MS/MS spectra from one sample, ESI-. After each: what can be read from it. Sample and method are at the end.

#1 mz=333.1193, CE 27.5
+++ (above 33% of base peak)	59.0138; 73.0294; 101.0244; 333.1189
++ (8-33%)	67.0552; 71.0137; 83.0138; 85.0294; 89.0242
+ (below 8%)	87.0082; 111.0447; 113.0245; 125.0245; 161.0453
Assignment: Composition C14H21O9-; not identified further. Confidence 1.00.
Assigned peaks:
  333.1189 = C14H21O9- (precursor)
  161.0453 = C6H9O5-
  113.0245 = C5H5O3-
  111.0447 = C6H7O2-
  101.0244 = C4H5O3-
  89.0242 = C3H5O3-
  85.0294 = C4H5O2-
  83.0138 = C4H3O2-
  73.0294 = C3H5O2-
  71.0137 = C3H3O2-
  67.0552 = C5H7-
  59.0138 = C2H3O2-

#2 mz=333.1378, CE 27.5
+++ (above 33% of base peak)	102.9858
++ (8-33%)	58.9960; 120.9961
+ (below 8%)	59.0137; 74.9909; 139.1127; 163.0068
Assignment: Ion C15H25O6S-; neutral C15H26O6S, RDBE 3; structure open.
Assigned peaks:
  163.0068 = C5H7O4S-
  120.9961 = C3H5O3S-
  102.9858 = C3H3O2S-
  58.9960 = C2H3S-

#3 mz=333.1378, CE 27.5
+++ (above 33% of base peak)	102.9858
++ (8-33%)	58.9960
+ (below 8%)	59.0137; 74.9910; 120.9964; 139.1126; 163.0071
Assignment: C15H25O6S- fits the precursor and fragments; [M-H]- of C15H26O6S. Structure not assigned.
Assigned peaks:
  163.0071 = C5H7O4S-
  120.9964 = C3H5O3S-
  102.9858 = C3H3O2S-
  58.9960 = C2H3S-

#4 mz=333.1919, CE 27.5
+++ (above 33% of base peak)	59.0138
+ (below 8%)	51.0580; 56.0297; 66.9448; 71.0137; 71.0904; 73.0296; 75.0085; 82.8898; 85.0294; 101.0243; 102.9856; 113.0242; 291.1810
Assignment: Composition C16H29O7-; not identified further. Likely class: Fatty Acyls. Confidence 1.00.
Assigned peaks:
  291.1810 = C14H27O6-
  113.0242 = C5H5O3-
  101.0243 = C4H5O3-
  59.0138 = C2H3O2-

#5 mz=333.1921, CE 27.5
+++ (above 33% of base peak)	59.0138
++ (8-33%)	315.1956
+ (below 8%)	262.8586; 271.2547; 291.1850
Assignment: Ion C16H29O7-, likely [M-H]- of C16H30O7; structure open. Confidence 0.90.
Assigned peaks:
  59.0138 = C2H3O2-
Possible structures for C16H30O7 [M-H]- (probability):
  CCCCCCCCOC1OC(CO)C(O)C(O)C1OC(C)=O, p=26%
  CCCCCCCCOC1OC(CO)C(O)C(OC(C)=O)C1O, p=6%
  something else, p=68%

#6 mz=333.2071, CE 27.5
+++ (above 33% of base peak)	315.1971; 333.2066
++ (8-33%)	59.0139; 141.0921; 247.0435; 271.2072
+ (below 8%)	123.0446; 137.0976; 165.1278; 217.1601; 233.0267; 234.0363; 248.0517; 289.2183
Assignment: Ion C20H29O4-, likely [M-H]- of C20H30O4; structure open. Confidence 0.98.
Assigned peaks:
  333.2066 = C20H29O4- (precursor)
  315.1971 = C20H27O3-
  289.2183 = C19H29O2-
  271.2072 = C19H27O-
  217.1601 = C15H21O-
  165.1278 = C11H17O-
  141.0921 = C8H13O2-
  137.0976 = C9H13O-
  123.0446 = C7H7O2-
  59.0139 = C2H3O2-

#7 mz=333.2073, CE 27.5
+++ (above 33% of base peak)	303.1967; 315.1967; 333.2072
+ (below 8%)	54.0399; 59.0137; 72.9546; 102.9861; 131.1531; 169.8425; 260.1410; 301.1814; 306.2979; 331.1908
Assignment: Ion C20H29O4-, likely [M-H]- of C20H30O4; structure open. Confidence 0.99.
Assigned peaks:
  333.2072 = C20H29O4- (precursor)
  315.1967 = C20H27O3-
  303.1967 = C19H27O3-
  301.1814 = C19H25O3-
  59.0137 = C2H3O2-

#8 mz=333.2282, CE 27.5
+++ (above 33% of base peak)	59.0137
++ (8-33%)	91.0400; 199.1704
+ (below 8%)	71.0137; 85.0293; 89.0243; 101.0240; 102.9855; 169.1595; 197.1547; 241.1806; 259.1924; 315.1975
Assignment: Ion C17H33O6-, likely [M-H]- of C17H34O6; structure open. Likely class: Fatty Acyls. Confidence 0.95.
Assigned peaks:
  199.1704 = C12H23O2-
  91.0400 = C3H7O3-
  89.0243 = C3H5O3-
  59.0137 = C2H3O2-

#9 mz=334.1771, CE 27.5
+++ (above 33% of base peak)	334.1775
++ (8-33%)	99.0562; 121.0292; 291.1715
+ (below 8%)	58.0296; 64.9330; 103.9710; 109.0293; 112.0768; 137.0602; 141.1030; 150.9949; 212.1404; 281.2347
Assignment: Ion C17H24N3O4-, likely [M-H]- of C17H25N3O4; structure open. Confidence 0.72.
Assigned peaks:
  334.1775 = C17H24N3O4- (precursor)
  291.1715 = C16H23N2O3-
  212.1404 = C10H18N3O2-
  141.1030 = C7H13N2O-
  137.0602 = C8H9O2-
  121.0292 = C7H5O2-
  112.0768 = C6H10NO-
  109.0293 = C6H5O2-
  99.0562 = C4H7N2O-
  58.0296 = C2H4NO-
Possible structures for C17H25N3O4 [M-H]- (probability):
  COc1ccc(CCNC(=O)C2CCCN(C(N)=O)C2)cc1OC, p=13%
  something else, p=87%

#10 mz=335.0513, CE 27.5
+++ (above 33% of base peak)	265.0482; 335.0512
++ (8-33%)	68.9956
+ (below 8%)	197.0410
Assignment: Ion C15H9F6O2-, likely [M-H]- of C15H10F6O2; structure open. Confidence 0.92.
Assigned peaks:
  335.0512 = C15H9F6O2- (precursor)
  265.0482 = C14H8F3O2-
  68.9956 = CF3-
Possible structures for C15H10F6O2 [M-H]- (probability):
  Bisphenol AF, Oc1ccc(C(c2ccc(O)cc2)(C(F)(F)F)C(F)(F)F)cc1, p=34%
  something else, p=66%

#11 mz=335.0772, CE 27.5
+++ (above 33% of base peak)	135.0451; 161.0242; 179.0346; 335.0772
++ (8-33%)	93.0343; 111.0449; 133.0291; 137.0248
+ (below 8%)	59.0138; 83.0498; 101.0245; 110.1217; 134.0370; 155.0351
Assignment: Ion C16H15O8-, likely [M-H]- of C16H16O8; structure open. Likely class: Cinnamic acids and derivatives. Confidence 0.98.
Assigned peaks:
  335.0772 = C16H15O8- (precursor)
  179.0346 = C9H7O4-
  161.0242 = C9H5O3-
  155.0351 = C7H7O4-
  137.0248 = C7H5O3-
  135.0451 = C8H7O2-
  133.0291 = C8H5O2-
  111.0449 = C6H7O2-
  93.0343 = C6H5O-
Possible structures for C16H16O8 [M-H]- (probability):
  Dattelic acid, O=C(C=Cc1ccc(O)c(O)c1)OC1CC(C(=O)O)=CC(O)C1O, p=30%
  O=C(C=Cc1ccc(O)c(O)c1)OC12CC(O)C(O)C(C1)OC2=O, p=10%
  3-Caffeoylquinic acid lactone, O=C(C=Cc1ccc(O)c(O)c1)OC1CC2(O)CC(OC2=O)C1O, p=5%
  4-o-caffeoylshikimic acid, O=C(C=Cc1ccc(O)c(O)c1)OC1C(O)C=C(C(=O)O)CC1O, p=5%
  O=C(C=Cc1ccc(O)c(O)c1)OC1CC2(O)CC(O)C1OC2=O, p=4%
  something else, p=46%

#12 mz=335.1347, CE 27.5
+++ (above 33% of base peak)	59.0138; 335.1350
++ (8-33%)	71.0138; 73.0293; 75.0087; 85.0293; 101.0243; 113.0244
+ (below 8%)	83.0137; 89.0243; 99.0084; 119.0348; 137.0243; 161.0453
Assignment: Composition C14H23O9-; not identified further. Confidence 1.00.
Assigned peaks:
  335.1350 = C14H23O9- (precursor)
  161.0453 = C6H9O5-
  137.0243 = C7H5O3-
  119.0348 = C4H7O4-
  113.0244 = C5H5O3-
  101.0243 = C4H5O3-
  99.0084 = C4H3O3-
  89.0243 = C3H5O3-
  85.0293 = C4H5O2-
  83.0137 = C4H3O2-
  75.0087 = C2H3O3-
  73.0293 = C3H5O2-
  71.0138 = C3H3O2-
  59.0138 = C2H3O2-

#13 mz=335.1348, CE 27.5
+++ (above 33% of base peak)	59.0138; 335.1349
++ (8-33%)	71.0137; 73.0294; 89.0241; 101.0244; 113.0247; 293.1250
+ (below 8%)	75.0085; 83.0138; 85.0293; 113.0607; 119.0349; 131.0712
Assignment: Composition C14H23O9-; not identified further. Confidence 1.00.
Assigned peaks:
  335.1349 = C14H23O9- (precursor)
  293.1250 = C12H21O8-
  131.0712 = C6H11O3-
  119.0349 = C4H7O4-
  113.0607 = C6H9O2-
  113.0247 = C5H5O3-
  101.0244 = C4H5O3-
  89.0241 = C3H5O3-
  85.0293 = C4H5O2-
  83.0138 = C4H3O2-
  75.0085 = C2H3O3-
  73.0294 = C3H5O2-
  71.0137 = C3H3O2-
  59.0138 = C2H3O2-

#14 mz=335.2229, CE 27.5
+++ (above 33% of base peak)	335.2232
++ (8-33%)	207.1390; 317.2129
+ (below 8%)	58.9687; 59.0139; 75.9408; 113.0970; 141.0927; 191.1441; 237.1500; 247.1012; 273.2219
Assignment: Composition C20H31O4-; not identified further. Likely class: Fatty Acyls. Confidence 1.00.
Assigned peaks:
  335.2232 = C20H31O4- (precursor)
  317.2129 = C20H29O3-
  237.1500 = C14H21O3-
  207.1390 = C13H19O2-
  191.1441 = C13H19O-
  141.0927 = C8H13O2-
  113.0970 = C7H13O-
  59.0139 = C2H3O2-

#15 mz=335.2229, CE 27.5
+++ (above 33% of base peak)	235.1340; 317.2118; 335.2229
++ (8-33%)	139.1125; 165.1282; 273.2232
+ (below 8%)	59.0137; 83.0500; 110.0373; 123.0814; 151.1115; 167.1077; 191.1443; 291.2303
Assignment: Composition C20H31O4-; not identified further. Likely class: Fatty Acyls. Confidence 1.00.
Assigned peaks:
  335.2229 = C20H31O4- (precursor)
  317.2118 = C20H29O3-
  273.2232 = C19H29O-
  235.1340 = C14H19O3-
  191.1443 = C13H19O-
  167.1077 = C10H15O2-
  165.1282 = C11H17O-
  139.1125 = C9H15O-
  123.0814 = C8H11O-
  83.0500 = C5H7O-
  59.0137 = C2H3O2-

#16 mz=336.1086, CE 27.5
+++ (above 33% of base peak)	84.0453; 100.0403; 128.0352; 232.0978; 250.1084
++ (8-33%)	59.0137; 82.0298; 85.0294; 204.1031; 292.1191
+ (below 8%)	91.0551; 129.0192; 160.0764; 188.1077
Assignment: Ion C16H18NO7-, likely [M-H]- of C16H19NO7; structure open. Likely class: Carboxylic acids and derivatives. Confidence 1.00.
Assigned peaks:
  292.1191 = C15H18NO5-
  250.1084 = C13H16NO4-
  232.0978 = C13H14NO3-
  204.1031 = C12H14NO2-
  128.0352 = C5H6NO3-
  100.0403 = C4H6NO2-
  85.0294 = C4H5O2-
  84.0453 = C4H6NO-
  82.0298 = C4H4NO-
  59.0137 = C2H3O2-

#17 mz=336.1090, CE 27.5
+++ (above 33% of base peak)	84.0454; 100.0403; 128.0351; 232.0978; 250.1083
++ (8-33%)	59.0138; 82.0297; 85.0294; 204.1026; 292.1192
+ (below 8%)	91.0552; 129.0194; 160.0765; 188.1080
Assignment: Ion C16H18NO7-, likely [M-H]- of C16H19NO7; structure open. Likely class: Carboxylic acids and derivatives. Confidence 1.00.
Assigned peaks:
  292.1192 = C15H18NO5-
  250.1083 = C13H16NO4-
  232.0978 = C13H14NO3-
  204.1026 = C12H14NO2-
  188.1080 = C12H14NO-
  160.0765 = C10H10NO-
  129.0194 = C5H5O4-
  128.0351 = C5H6NO3-
  100.0403 = C4H6NO2-
  85.0294 = C4H5O2-
  84.0454 = C4H6NO-
  82.0297 = C4H4NO-
  59.0138 = C2H3O2-

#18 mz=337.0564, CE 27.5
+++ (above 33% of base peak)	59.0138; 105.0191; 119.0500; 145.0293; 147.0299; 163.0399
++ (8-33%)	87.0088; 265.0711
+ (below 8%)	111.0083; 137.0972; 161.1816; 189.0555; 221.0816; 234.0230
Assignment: Ion C15H13O9-, likely [M-H]- of C15H14O9; structure open. Confidence 1.00.
Assigned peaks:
  189.0555 = C11H9O3-
  163.0399 = C9H7O3-
  147.0299 = C5H7O5-
  145.0293 = C9H5O2-
  119.0500 = C8H7O-
  111.0083 = C5H3O3-
  105.0191 = C3H5O4-
  87.0088 = C3H3O3-
  59.0138 = C2H3O2-

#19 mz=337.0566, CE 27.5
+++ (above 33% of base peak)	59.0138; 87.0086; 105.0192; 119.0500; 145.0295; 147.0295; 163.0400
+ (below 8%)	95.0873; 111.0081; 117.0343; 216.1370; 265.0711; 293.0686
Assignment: Ion C15H13O9-, likely [M-H]- of C15H14O9; structure open. Confidence 1.00.
Assigned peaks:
  163.0400 = C9H7O3-
  147.0295 = C5H7O5-
  145.0295 = C9H5O2-
  119.0500 = C8H7O-
  117.0343 = C8H5O-
  105.0192 = C3H5O4-
  87.0086 = C3H3O3-
  59.0138 = C2H3O2-

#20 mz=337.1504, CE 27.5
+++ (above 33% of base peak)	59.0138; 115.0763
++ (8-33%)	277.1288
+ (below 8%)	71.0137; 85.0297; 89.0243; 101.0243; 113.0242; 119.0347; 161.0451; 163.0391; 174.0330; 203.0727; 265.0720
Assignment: Ion C14H25O9-, likely [M+CH3COO]- of C12H22O7; structure open. Confidence 0.91.
Assigned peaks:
  277.1288 = C12H21O7-
  115.0763 = C6H11O2-
  113.0242 = C5H5O3-
  71.0137 = C3H3O2-
  59.0138 = C2H3O2-

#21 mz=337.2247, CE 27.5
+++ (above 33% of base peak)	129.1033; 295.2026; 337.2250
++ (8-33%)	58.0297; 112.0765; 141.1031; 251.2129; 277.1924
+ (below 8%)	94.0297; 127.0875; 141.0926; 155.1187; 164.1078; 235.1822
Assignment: Composition C17H29N4O3-; not identified further. Confidence 0.99.
Assigned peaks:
  337.2250 = C17H29N4O3- (precursor)
  295.2026 = C16H27N2O3-
  277.1924 = C16H25N2O2-
  251.2129 = C15H27N2O-
  164.1078 = C10H14NO-
  141.1031 = C7H13N2O-
  129.1033 = C6H13N2O-
  112.0765 = C6H10NO-
  58.0297 = C2H4NO-

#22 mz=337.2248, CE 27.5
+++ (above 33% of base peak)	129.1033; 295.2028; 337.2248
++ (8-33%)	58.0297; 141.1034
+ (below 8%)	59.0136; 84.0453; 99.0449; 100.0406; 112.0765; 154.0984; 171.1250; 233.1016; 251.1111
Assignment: Composition C17H29N4O3-; not identified further. Confidence 0.99.
Assigned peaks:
  337.2248 = C17H29N4O3- (precursor)
  295.2028 = C16H27N2O3-
  171.1250 = C7H15N4O-
  154.0984 = C7H12N3O-
  141.1034 = C7H13N2O-
  129.1033 = C6H13N2O-
  112.0765 = C6H10NO-
  100.0406 = C4H6NO2-
  99.0449 = C5H7O2-
  84.0453 = C4H6NO-
  58.0297 = C2H4NO-

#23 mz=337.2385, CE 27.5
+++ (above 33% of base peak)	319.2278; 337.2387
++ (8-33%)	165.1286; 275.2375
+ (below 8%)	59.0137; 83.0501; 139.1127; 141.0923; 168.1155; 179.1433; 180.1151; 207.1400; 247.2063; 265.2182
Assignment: Ion C20H33O4-, likely [M-H]- of C20H34O4; structure open. Confidence 0.92.
Assigned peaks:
  337.2387 = C20H33O4- (precursor)
  319.2278 = C20H31O3-
  247.2063 = C17H27O-
  165.1286 = C11H17O-
  141.0923 = C8H13O2-
  83.0501 = C5H7O-
  59.0137 = C2H3O2-

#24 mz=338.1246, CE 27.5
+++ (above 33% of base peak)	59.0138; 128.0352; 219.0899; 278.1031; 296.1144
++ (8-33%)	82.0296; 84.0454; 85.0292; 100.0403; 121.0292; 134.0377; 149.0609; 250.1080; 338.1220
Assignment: Composition C16H20NO7-; not identified further. Confidence 1.00.
Assigned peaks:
  338.1220 = C16H20NO7- (precursor)
  296.1144 = C14H18NO6-
  278.1031 = C14H16NO5-
  250.1080 = C13H16NO4-
  219.0899 = C12H13NO3-•
  149.0609 = C9H9O2-
  134.0377 = C8H6O2-•
  128.0352 = C5H6NO3-
  121.0292 = C7H5O2-
  100.0403 = C4H6NO2-
  85.0292 = C4H5O2-
  84.0454 = C4H6NO-
  82.0296 = C4H4NO-
  59.0138 = C2H3O2-

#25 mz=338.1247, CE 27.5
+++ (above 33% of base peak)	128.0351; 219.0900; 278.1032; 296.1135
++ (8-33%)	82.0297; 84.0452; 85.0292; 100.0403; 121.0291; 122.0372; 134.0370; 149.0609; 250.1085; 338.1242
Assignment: Composition C16H20NO7-; not identified further. Confidence 1.00.
Assigned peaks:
  338.1242 = C16H20NO7- (precursor)
  296.1135 = C14H18NO6-
  278.1032 = C14H16NO5-
  250.1085 = C13H16NO4-
  219.0900 = C12H13NO3-•
  149.0609 = C9H9O2-
  134.0370 = C8H6O2-•
  128.0351 = C5H6NO3-
  122.0372 = C7H6O2-•
  121.0291 = C7H5O2-
  100.0403 = C4H6NO2-
  85.0292 = C4H5O2-
  84.0452 = C4H6NO-
  82.0297 = C4H4NO-

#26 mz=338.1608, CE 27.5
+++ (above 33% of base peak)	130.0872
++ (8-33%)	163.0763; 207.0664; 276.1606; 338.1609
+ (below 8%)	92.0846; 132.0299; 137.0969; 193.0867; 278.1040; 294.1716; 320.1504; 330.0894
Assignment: Composition C17H24NO6-; not identified further. Likely class: Carboxylic acids and derivatives. Confidence 0.99.
Assigned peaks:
  338.1609 = C17H24NO6- (precursor)
  320.1504 = C17H22NO5-
  294.1716 = C16H24NO4-
  276.1606 = C16H22NO3-
  207.0664 = C11H11O4-
  193.0867 = C11H13O3-
  163.0763 = C10H11O2-
  130.0872 = C6H12NO2-

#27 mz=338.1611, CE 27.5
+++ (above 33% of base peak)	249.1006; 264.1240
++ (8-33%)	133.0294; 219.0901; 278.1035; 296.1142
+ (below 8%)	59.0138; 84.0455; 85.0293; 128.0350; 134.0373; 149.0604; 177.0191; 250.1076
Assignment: Ion formula probably C17H24NO6-. Confidence 0.88.
Assigned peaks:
  296.1142 = C14H18NO6-
  278.1035 = C14H16NO5-
  264.1240 = C14H18NO4-
  249.1006 = C13H15NO4-•
  219.0901 = C12H13NO3-•
  177.0191 = C9H5O4-
  149.0604 = C9H9O2-
  133.0294 = C8H5O2-
  128.0350 = C5H6NO3-
  84.0455 = C4H6NO-
  59.0138 = C2H3O2-

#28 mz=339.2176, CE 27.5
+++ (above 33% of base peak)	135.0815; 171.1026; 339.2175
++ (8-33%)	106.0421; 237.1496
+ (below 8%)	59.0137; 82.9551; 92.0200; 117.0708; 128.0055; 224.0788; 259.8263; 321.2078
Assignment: Ion C19H31O5-, likely [M-H]- of C19H32O5; structure open. Likely class: Fatty Acyls. Confidence 0.99.
Assigned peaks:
  339.2175 = C19H31O5- (precursor)
  321.2078 = C19H29O4-
  237.1496 = C14H21O3-
  171.1026 = C9H15O3-
  135.0815 = C9H11O-
  117.0708 = C9H9-
  106.0421 = C7H6O-•
  59.0137 = C2H3O2-

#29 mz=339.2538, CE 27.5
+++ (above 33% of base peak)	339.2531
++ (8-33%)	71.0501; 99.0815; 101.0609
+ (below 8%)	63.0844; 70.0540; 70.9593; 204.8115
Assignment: Composition C20H35O4-; not identified further. Confidence 0.92.
Assigned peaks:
  339.2531 = C20H35O4- (precursor)
  101.0609 = C5H9O2-
  99.0815 = C6H11O-
  71.0501 = C4H7O-
Possible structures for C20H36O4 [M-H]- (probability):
  plakortide F free acid, CCC=CC(CC)CCCC1(CC)CC(CC)C(CC(=O)O)OO1, p=14%
  CC=CC(CC)CC(C)CC1(CC)CC(CC)C(CC(=O)O)OO1, p=3%
  something else, p=83%

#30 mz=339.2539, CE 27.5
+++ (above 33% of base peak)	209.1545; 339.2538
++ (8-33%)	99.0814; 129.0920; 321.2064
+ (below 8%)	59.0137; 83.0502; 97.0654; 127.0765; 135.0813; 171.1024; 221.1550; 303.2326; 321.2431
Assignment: Composition C20H35O4-; not identified further. Likely class: Fatty Acyls. Confidence 1.00.
Assigned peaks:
  339.2538 = C20H35O4- (precursor)
  321.2431 = C20H33O3-
  303.2326 = C20H31O2-
  221.1550 = C14H21O2-
  209.1545 = C13H21O2-
  171.1024 = C9H15O3-
  135.0813 = C9H11O-
  129.0920 = C7H13O2-
  127.0765 = C7H11O2-
  99.0814 = C6H11O-
  97.0654 = C6H9O-
  83.0502 = C5H7O-
  59.0137 = C2H3O2-

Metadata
Study organism: Selaginella moellendorffii
Mass spectrometer: Q Exactive
Study: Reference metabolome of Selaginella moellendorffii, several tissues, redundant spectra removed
